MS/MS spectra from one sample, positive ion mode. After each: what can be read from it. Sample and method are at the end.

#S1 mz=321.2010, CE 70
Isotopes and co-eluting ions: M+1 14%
strong (>30%): 85.0289 [C4H5O2+]
medium (5-30%): 60.0815 [C3H10N+]
weak (<5%): 144.1019
Identity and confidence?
Best formula C14H28N2O6 as [M+H]+; not identified further. tR 4.8 min.

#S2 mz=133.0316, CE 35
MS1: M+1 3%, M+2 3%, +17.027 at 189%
strong (>30%): 133.0317 [C5H9O2S+ (precursor)] 87.0268 [C4H7S+] 61.0114 [C2H5S+]
medium (5-30%): 105.0374 [C4H9OS+] 105.0010 [C3H5O2S+] 85.0289 [C4H5O2+]
weak (<5%): 87.1002 85.0112 [C4H5S+] 75.0270 58.9957
What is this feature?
Ion C5H9O2S+, likely [M+H]+ of C5H8O2S; structure open. Class: Lactones. Estimated probability 0.93. tR 5.1 min.
Chance of each structure for C5H8O2S [M+H]+: 3-methylsulfanyloxolan-2-one, CSC1CCOC1=O 42% | not listed 58%

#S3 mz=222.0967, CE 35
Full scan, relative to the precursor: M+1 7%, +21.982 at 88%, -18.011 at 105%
strong (>30%): 144.0661 [C6H10NO3+] 128.0708 [C6H10NO2+] 102.0553 [C4H8NO2+]
medium (5-30%): 222.0974 [C8H16NO6+ (precursor)] 186.0765 [C8H12NO4+] 140.0713 [C7H10NO2+] 138.0548 [C7H8NO2+] 98.0604 [C5H8NO+] 96.0450 [C5H6NO+] 84.0448 [C4H6NO+]
What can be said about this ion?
Ion C8H16NO6+, likely [M+H]+ of C8H15NO6; structure open. Estimated probability 0.74. tR 5.4 min.
Chance of each structure for C8H15NO6 [M+H]+: CN(C=O)C1C(O)OC(CO)C(O)C1O 18% | O=CCNC1C(O)OC(CO)C(O)C1O 4% | CC(O)C(NC(C(=O)O)C(C)O)C(=O)O (in silico) 3% | not listed 75%

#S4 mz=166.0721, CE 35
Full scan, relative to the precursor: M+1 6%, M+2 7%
strong (>30%): 166.0723 [C6H8N5O+ (precursor)]
medium (5-30%): 149.0459 [C6H5N4O+] 125.0347
weak (<5%): 148.0618 [C6H6N5+] 138.0774 [C5H8N5+] 124.0507 [C5H6N3O+] 121.0509 [C5H5N4+] 120.0810 107.0241 [C5H3N2O+] 96.0561 [C4H6N3+]
Best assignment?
Ion C6H8N5O+, likely [M+H]+ of C6H7N5O; structure open. Estimated probability 0.98. tR 5.6 min.

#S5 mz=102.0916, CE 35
strong (>30%): 102.0917 [C5H12NO+ (precursor)]
medium (5-30%): 59.0737 58.0659 [C3H8N+]
weak (<5%): 97.0080 74.0606
Annotation?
Composition C5H12NO+; not identified further. Class: Organonitrogen compounds. Estimated probability 0.97. tR 6.3 min.

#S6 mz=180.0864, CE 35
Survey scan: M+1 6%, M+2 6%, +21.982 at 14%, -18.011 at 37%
strong (>30%): 88.0398 [C3H6NO2+] 76.0398 [C2H6NO2+]
medium (5-30%): 180.0871 [C6H14NO5+ (precursor)] 162.0763 [C6H12NO4+] 134.0813 [C5H12NO3+] 114.0552 [C5H8NO2+] 85.0290 [C4H5O2+] 60.0452 [C2H6NO+] 57.0342 [C3H5O+]
weak (<5%): 98.0606
Annotation?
Ion C6H14NO5+, likely [M+H]+ of C6H13NO5; structure open. Estimated probability 0.96. tR 6.6 min.
Chance of each structure for C6H13NO5 [M+H]+: 2-(2,3,4-trihydroxybutylamino)acetic acid, O=C(O)CNCC(O)C(O)CO 41% | Tricine, O=C(O)CNC(CO)(CO)CO 22% | 2-amino-3-(2,3-dihydroxypropoxy)propanoic acid, NC(COCC(O)CO)C(=O)O 5% | not listed 32%

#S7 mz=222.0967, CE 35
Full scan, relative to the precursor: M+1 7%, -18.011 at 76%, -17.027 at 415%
strong (>30%): 144.0653 [C6H10NO3+] 138.0549 [C7H8NO2+] 126.0553 [C6H8NO2+]
medium (5-30%): 168.0657 [C8H10NO3+] 119.0497 84.0450 [C4H6NO+]
Which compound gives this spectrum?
Neutral formula C8H15NO6 ([M+H]+); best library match N-acetylglucosamine, SMILES CC(O)=NC1C(O)OC(CO)C(O)C1O. The spectrum does not separate it from N-Acetyl-D-Mannosamine (CC(=O)NC(C=O)C(O)C(O)C(O)CO). Class: Organooxygen compounds. tR 6.7 min.

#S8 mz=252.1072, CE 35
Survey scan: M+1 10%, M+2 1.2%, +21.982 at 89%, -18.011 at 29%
strong (>30%): 216.0865 [C9H14NO5+] 188.0918 [C8H14NO4+] 132.0657 [C5H10NO3+] 104.1073 [C5H14NO+] 90.0554 [C3H8NO2+] 86.0605 [C4H8NO+] 85.0289 [C4H5O2+]
medium (5-30%): 170.0811 [C8H12NO3+] 102.0552 [C4H8NO2+] 97.0288 [C5H5O2+]
Best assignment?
Ion C9H18NO7+, likely [M+H]+ of C9H17NO7; structure open. Estimated probability 0.99. tR 6.8 min.
Chance of each structure for C9H17NO7 [M+H]+: CC(NC(C=O)C(O)C(O)C(O)CO)C(=O)O 10% | N-(1-deoxy-fructopyranos-1-yl)-alanine betaine, CC(NCC1(O)OCC(O)C(O)C1O)C(=O)O 6% | N-(1-Deoxy-1-fructosyl)alanine, CC(NCC1(O)OC(CO)C(O)C1O)C(=O)O 5% | not listed 79%

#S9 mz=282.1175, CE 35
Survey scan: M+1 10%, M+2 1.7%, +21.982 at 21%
strong (>30%): 120.0657 [C4H10NO3+] 116.0709 [C5H10NO2+] 102.0554 [C4H8NO2+] 98.0604 [C5H8NO+] 85.0289 [C4H5O2+] 74.0607 [C3H8NO+]
medium (5-30%): 186.0764 [C8H12NO4+] 162.0759 [C6H12NO4+] 144.0654 [C6H10NO3+] 97.0287 [C5H5O2+]
Which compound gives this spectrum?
Ion C10H20NO8+, likely [M+H]+ of C10H19NO8; structure open. Estimated probability 0.98. tR 6.9 min.
Chance of each structure for C10H19NO8 [M+H]+: CC(O)C(NC1OC(CO)C(O)C(O)C1O)C(=O)O 17% | O-(alpha-mannosyl)-threonine, CC(OC1OC(CO)C(O)C(O)C1O)C(N)C(=O)O 10% | CC(O)C(NC1(CO)OC(CO)C(O)C1O)C(=O)O 5% | not listed 68%

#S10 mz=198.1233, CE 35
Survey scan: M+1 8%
strong (>30%): 154.1338 [C8H16N3+] 95.0608 [C5H7N2+]
medium (5-30%): 198.1236 [C9H16N3O2+ (precursor)] 60.0815 [C3H10N+]
Which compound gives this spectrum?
Composition C9H16N3O2+; not identified further. Class: Carboxylic acids and derivatives. Estimated probability 1.00. tR 7.2 min.

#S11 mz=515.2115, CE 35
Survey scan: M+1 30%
strong (>30%): 258.1100 [C8H21NO6P+] 104.1073 [C5H14NO+]
medium (5-30%): 184.0737 [C5H15NO4P+]
weak (<5%): 125.0000 86.0969 [C5H12N+]
Identity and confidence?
Composition C16H41N2O12P2+; not identified further. Class: Glycerophospholipids. Estimated probability 0.95. tR 7.2 min.
Chance of each structure for C8H20NO6P [2M+H]+: Glycero-3-phosphocholine, C[N+](C)(C)CCOP(=O)([O-])OCC(O)CO 30% | not listed 70%

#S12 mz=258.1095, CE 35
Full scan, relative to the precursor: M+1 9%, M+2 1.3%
strong (>30%): 104.1073 [C5H14NO+]
medium (5-30%): 184.0733 [C5H15NO4P+] 124.9999 [C2H6O4P+] 86.0969 [C5H12N+]
weak (<5%): 258.1096 [C8H21NO6P+ (precursor)] 60.0815 [C3H10N+]
Best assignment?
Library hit: Glycero-3-phosphocholine; C8H20NO6P; [M+H]+; C[N+](C)(C)CCOP(=O)([O-])OCC(O)CO. (Lipids and lipid-like molecules > Glycerophospholipids). tR 7.4 min.

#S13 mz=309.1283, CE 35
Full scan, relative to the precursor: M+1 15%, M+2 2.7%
strong (>30%): 147.0763 [C5H11N2O3+] 130.0499 [C5H8NO3+]
medium (5-30%): 208.0605 [C10H10NO4+] 172.0605 [C7H10NO4+] 126.0550 [C6H8NO2+] 101.0713 [C4H9N2O+] 98.0607 [C5H8NO+] 97.0288 [C5H5O2+] 85.0289 [C4H5O2+] 84.0449 [C4H6NO+]
Which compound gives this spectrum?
Ion C11H21N2O8+, likely [M+H]+ of C11H20N2O8; structure open. Class: Carboxylic acids and derivatives. Estimated probability 0.98. tR 7.4 min.
Chance of each structure for C11H20N2O8 [M+H]+: NC(=O)CCC(NCC1(O)OCC(O)C(O)C1O)C(=O)O 12% | NC(=O)CCC(NCC(=O)C(O)C(O)C(O)CO)C(=O)O 10% | NC(=O)CCC(NC(C=O)C(O)C(O)C(O)CO)C(=O)O (in silico) 9% | NC(=O)CCC(NC1OC(CO)C(O)C(O)C1O)C(=O)O 5% | not listed 64%

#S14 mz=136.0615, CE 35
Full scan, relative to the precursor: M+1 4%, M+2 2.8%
strong (>30%): 136.0618 [C5H6N5+ (precursor)]
weak (<5%): 119.0352 [C5H3N4+] 91.0546
What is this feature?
Composition C5H6N5+; not identified further. Estimated probability 1.00. tR 7.6 min.

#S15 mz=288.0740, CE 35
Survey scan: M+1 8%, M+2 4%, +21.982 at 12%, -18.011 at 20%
strong (>30%): 168.0324 [C4H10NO4S+] 138.0219 [C3H8NO3S+] 126.0220 [C2H8NO3S+]
medium (5-30%): 252.0535 [C8H14NO6S+] 234.0429 [C8H12NO5S+] 204.0325 [C7H10NO4S+] 192.0323 [C6H10NO4S+] 108.0117 [C2H6NO2S+] 97.0288 [C5H5O2+] 85.0289 [C4H5O2+]
What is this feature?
Ion C8H18NO8S+, likely [M+H]+ of C8H17NO8S; structure open. Estimated probability 0.98. tR 7.8 min.
Chance of each structure for C8H17NO8S [M+H]+: O=C(CNCCS(=O)(=O)O)C(O)C(O)C(O)CO 24% | O=CC(NCCS(=O)(=O)O)C(O)C(O)C(O)CO (in silico) 12% | not listed 64%

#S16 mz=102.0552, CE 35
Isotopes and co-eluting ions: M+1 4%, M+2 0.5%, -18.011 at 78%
strong (>30%): 84.0449 [C4H6NO+]
medium (5-30%): 56.0503 [C3H6N+]
weak (<5%): 102.0553 [C4H8NO2+ (precursor)] 85.0289 [C4H5O2+]
Which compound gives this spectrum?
Composition C4H8NO2+; not identified further. Possibly formed in the source. Estimated probability 0.92. tR 8.0 min.

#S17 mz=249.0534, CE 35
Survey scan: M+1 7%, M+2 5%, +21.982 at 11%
strong (>30%): 203.0484 [C7H11N2O3S+] 146.0269 [C5H8NO2S+] 100.0219 [C4H6NS+]
medium (5-30%): 162.0218 [C5H8NO3S+] 157.0430 [C6H9N2OS+] 144.0113 [C5H6NO2S+] 116.0167 [C4H6NOS+] 88.0399 [C3H6NO2+] 76.0400 [C2H6NO2+]
weak (<5%): 128.0166
Identity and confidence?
Ion C8H13N2O5S+, likely [M+H]+ of C8H12N2O5S; structure open. Class: Carboxylic acids and derivatives. Estimated probability 0.99. tR 8.3 min.
Chance of each structure for C8H12N2O5S [M+H]+: CC1(C(=O)O)NC(C(=O)NCC(=O)O)CS1 (in silico) 17% | O=C(O)CNC(=O)C1CSCC(C(=O)O)N1 (in silico) 3% | not listed 80%

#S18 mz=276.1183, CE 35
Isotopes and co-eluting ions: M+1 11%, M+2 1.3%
strong (>30%): 130.0499 [C5H8NO3+] 84.0449 [C4H6NO+]
medium (5-30%): 234.1852 168.0654 [C8H10NO3+] 147.0764 [C5H11N2O3+] 101.0713 [C4H9N2O+]
weak (<5%): 241.0818 196.0602 171.0762 102.0553 [C4H8NO2+]
Identity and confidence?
Composition C10H18N3O6+; not identified further. Class: Carboxylic acids and derivatives. Estimated probability 1.00. tR 8.5 min.

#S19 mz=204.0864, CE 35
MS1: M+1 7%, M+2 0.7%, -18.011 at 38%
strong (>30%): 144.0654 [C6H10NO3+] 138.0549 [C7H8NO2+] 126.0550 [C6H8NO2+]
medium (5-30%): 168.0654 [C8H10NO3+] 127.0391 [C6H7O3+] 98.0604 [C5H8NO+] 97.0288 [C5H5O2+] 96.0448 [C5H6NO+] 85.0289 [C4H5O2+] 84.0449 [C4H6NO+]
Best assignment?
Composition C8H14NO5+; not identified further. Class: Organooxygen compounds. Estimated probability 1.00. tR 8.8 min.

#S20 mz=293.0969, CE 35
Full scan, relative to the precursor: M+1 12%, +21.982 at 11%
strong (>30%): 160.0603 [C6H10NO4+] 132.0655 [C5H10NO3+]
medium (5-30%): 114.0552 [C5H8NO2+] 88.0398 [C3H6NO2+] 86.0606 [C4H8NO+] 74.0606 [C3H8NO+]
weak (<5%): 105.9309 102.0553 [C4H8NO2+]
What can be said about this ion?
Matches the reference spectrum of EDTA. Formula C10H16N2O8, ion [M+H]+, structure N(CCN(CC(=O)O)CC(=O)O)(CC(=O)O)CC(=O)O. (Organic acids and derivatives / Carboxylic acids and derivatives). tR 9.2 min.

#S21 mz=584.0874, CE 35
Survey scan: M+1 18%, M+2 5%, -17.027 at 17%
strong (>30%): 97.0288 [C5H5O2+]
weak (<5%): 442.2741 441.1384 227.0670 113.0354
Best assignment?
Ion C15H28N3O17P2+, likely [M+NH4]+ of C15H24N2O17P2; structure open. Class: Pyrimidine nucleotides. Estimated probability 0.93. tR 9.7 min.
Chance of each structure for C15H24N2O17P2 [M+NH4]+: Uridine diphosphate glucose, O=c1nc(O)ccn1C1OC(COP(=O)(O)OP(=O)(O)OC2OC(CO)C(O)C(O)C2O)C(O)C1O 30% | not listed 70%

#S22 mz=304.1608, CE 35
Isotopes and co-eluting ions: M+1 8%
strong (>30%): 175.1192 [C6H15N4O2+] 158.0930 [C6H12N3O2+] 116.0710 [C5H10NO2+] 70.0658 [C4H8N+]
medium (5-30%): 268.1415 [C11H18N5O3+] 225.0869 [C10H13N2O4+] 183.1129 [C9H15N2O2+] 175.1335 114.1029 [C5H12N3+] 60.0563
Identity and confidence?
Ion C11H22N5O5+, likely [M+H]+ of C11H21N5O5; structure open. Class: Carboxylic acids and derivatives. Estimated probability 0.95. tR 10.1 min.
Chance of each structure for C11H21N5O5 [M+H]+: gamma-Glutamylarginine, N=C(N)NCCCC(NC(=O)CCC(N)C(=O)O)C(=O)O 45% | not listed 55%

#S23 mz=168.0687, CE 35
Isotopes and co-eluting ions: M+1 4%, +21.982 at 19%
strong (>30%): 168.0687 [C5H14NO3S+ (precursor)]
medium (5-30%): 164.0376 123.0120 [C3H7O3S+]
weak (<5%): 63.0041
What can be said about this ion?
Composition C5H14NO3S+; not identified further. Possibly formed in the source. Estimated probability 0.91. tR 20.6 min.

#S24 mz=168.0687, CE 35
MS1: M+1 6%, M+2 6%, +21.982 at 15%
strong (>30%): 168.0688 [C5H14NO3S+ (precursor)]
medium (5-30%): 123.0114 [C3H7O3S+] 66.9248
weak (<5%): 116.9160
Which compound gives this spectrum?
Composition C5H14NO3S+; not identified further. Possibly formed in the source. Estimated probability 0.96. tR 21.4 min.

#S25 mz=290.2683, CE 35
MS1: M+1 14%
strong (>30%): 290.2690 [C16H36NO3+ (precursor)] 242.2478 [C15H32NO+]
medium (5-30%): 272.2593 [C16H34NO2+] 122.0815 [C4H12NO3+] 118.0863 [C5H12NO2+] 88.0761 [C4H10NO+] 74.0607 [C3H8NO+] 58.0660 [C3H8N+] 56.0502 [C3H6N+]
weak (<5%): 71.0861 [C5H11+]
Annotation?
Ion C16H36NO3+, likely [M+H]+ of C16H35NO3; structure open. Class: Organonitrogen compounds. Estimated probability 0.90. tR 23.0 min.
Chance of each structure for C16H35NO3 [M+H]+: N,N-bis(2-hydroxyethyl)dodecan-1-amine oxide, CCCCCCCCCCCC[N+]([O-])(CCO)CCO 49% | not listed 51%

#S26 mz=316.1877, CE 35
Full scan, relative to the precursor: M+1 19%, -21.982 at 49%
strong (>30%): 316.1880 [C17H27NNaO3+ (precursor)]
medium (5-30%): 260.1255 [C13H19NNaO3+] 253.0002 106.0861 [C4H12NO2+] 95.0857 [C7H11+]
What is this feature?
Composition C17H27NNaO3+; not identified further. Estimated probability 0.90. tR 23.1 min.
Chance of each structure for C17H27NO3 [M+Na]+: Dihydrobunolol, CC(C)(C)NCC(O)COc1cccc2c1CCCC2O 33% | CC(C)(C)OC(=O)C(N)Cc1ccc(OC(C)(C)C)cc1 3% | not listed 64%

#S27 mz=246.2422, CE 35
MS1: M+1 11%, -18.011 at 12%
strong (>30%): 246.2427 [C14H32NO2+ (precursor)]
medium (5-30%): 228.2326 [C14H30NO+] 106.0866 [C4H12NO2+] 88.0763 [C4H10NO+]
weak (<5%): 161.7958 55.9692
What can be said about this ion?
Composition C14H32NO2+; not identified further. Estimated probability 1.00. tR 23.4 min.
Chance of each structure for C14H28O2 [M+NH4]+: Myristic acid, CCCCCCCCCCCCCC(=O)O 30% | not listed 70%

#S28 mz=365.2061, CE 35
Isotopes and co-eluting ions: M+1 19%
strong (>30%): 193.1336 [C11H17N2O+]
medium (5-30%): 295.1666 [C15H23N2O4+] 239.1398 [C12H19N2O3+] 165.1388 [C10H17N2+] 103.0390 [C4H7O3+]
weak (<5%): 140.8778 112.0125
Which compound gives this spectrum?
Level 4: C19H28N2O5 | [M+H]+. tR 25.9 min.

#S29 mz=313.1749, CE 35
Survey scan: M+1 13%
strong (>30%): 193.1333 [C11H17N2O+] 91.0547 [C7H7+]
medium (5-30%): 221.1286 [C12H17N2O2+] 194.1153 176.1069 [C11H14NO+] 165.1388 [C10H17N2+] 149.0236 [C8H5O3+] 56.0501 [C3H6N+]
weak (<5%): 53.9031
What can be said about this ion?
C15H25N2O5+ fits the precursor and fragments; [M+H]+ of C15H24N2O5. Structure not assigned. tR 28.0 min.

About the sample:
Source: Mus musculus
Acquired on: Thermo Q Exactive Orbitrap
Preparation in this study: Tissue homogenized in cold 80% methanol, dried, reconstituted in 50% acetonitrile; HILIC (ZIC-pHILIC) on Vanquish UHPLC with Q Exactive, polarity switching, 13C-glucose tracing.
This injection: genotype: wild type; method: HILIC, polarity switching, 13C-glucose tracing; material: placenta; chromatography: HILIC; SeQuant ZIC-HILIC (150 x 2.1mm,5um)
Dataset: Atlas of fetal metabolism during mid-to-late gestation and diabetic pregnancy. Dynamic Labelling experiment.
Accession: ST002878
